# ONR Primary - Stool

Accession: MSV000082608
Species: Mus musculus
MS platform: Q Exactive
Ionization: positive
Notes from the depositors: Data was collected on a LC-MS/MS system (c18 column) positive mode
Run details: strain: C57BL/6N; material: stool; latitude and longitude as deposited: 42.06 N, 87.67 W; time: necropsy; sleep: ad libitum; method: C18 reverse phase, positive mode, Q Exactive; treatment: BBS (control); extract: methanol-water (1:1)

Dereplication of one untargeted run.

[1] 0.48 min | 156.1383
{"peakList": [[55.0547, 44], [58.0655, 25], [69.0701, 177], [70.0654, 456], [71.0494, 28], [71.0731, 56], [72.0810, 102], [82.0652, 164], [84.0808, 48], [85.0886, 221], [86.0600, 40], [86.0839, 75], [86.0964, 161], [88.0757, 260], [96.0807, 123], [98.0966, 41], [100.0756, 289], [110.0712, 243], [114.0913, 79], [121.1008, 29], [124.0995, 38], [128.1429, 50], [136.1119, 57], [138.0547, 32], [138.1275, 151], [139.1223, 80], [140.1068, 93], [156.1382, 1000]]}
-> Fragment formulas: 100.0756 C5H10NO+, 88.0757 C4H10NO+, 86.0964 C5H12N+, 82.0652 C5H8N+, 70.0654 C4H8N+, 69.0701 C5H9+. The ion is C9H18NO+. Confidence 0.95.

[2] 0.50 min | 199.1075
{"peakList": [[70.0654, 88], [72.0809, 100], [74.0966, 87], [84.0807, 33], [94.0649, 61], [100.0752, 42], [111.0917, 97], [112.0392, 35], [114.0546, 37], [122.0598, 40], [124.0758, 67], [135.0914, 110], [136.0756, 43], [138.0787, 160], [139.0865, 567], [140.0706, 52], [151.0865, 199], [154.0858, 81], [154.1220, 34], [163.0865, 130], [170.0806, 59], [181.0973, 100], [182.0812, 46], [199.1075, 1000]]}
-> Fragments: 181.0973 C9H13N2O2+, 163.0865 C9H11N2O+, 151.0865 C8H11N2O+, 139.0865 C7H11N2O+, 135.0914 C8H11N2+, 72.0809 C4H10N+. Ion C9H15N2O3+, likely [M+H]+ of C9H14N2O3; structure open. Confidence 0.78.

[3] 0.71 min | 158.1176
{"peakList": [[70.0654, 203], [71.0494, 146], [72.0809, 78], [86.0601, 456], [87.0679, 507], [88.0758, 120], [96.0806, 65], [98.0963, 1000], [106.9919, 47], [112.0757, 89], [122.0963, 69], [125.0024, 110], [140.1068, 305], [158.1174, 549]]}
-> Fragments: 140.1068 C8H14NO+, 98.0963 C6H12N+, 88.0758 C4H10NO+, 86.0601 C4H8NO+, 71.0494 C4H7O+, 70.0654 C4H8N+. Ion C8H16NO2+, likely [M+H]+ of C8H15NO2; structure open. Confidence 0.77.

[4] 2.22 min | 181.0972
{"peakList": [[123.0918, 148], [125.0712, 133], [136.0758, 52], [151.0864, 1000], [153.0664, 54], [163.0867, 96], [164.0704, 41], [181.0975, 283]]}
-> Peaks explained: 151.0864 C8H11N2O+, 123.0918 C7H11N2+. The ion is C9H13N2O2+. Confidence 0.99.

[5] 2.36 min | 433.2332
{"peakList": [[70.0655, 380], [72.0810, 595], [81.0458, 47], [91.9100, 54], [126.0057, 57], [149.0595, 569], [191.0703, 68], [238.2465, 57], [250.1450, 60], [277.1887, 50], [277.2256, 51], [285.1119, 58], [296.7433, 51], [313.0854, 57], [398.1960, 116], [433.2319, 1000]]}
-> Fragment formulas: 149.0595 C9H9O2+, 72.0810 C4H10N+, 70.0655 C4H8N+. The ion is C23H33N2O6+. Confidence 0.99.

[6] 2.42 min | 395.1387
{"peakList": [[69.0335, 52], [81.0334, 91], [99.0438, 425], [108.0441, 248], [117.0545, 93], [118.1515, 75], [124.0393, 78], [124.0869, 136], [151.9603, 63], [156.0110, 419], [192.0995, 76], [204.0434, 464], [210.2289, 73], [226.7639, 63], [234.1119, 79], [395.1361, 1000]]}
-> Fragments: 156.0110 C6H6NO2S+, 99.0438 C5H7O2+. Ion C17H23N4O5S+, likely [M+H]+ of C17H22N4O5S; structure open. Likely class: Benzene and substituted derivatives. Confidence 0.93.

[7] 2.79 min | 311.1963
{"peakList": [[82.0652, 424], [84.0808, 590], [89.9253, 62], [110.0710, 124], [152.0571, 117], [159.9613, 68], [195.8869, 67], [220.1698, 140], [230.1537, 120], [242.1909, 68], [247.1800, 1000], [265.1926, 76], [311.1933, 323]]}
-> Main product ions: 247.1800 C15H23N2O+, 220.1698 C14H22NO+, 84.0808 C5H10N+, 82.0652 C5H8N+. Ion C16H27N2O4+; neutral C16H26N2O4, RDBE 5; structure open.

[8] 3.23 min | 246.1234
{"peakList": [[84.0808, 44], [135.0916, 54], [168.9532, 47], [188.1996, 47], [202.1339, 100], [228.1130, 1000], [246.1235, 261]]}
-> Main product ions: 228.1130 C13H14N3O+, 202.1339 C12H16N3+. Ion C13H16N3O2+, likely [M+H]+ of C13H15N3O2; structure open. Confidence 0.77.
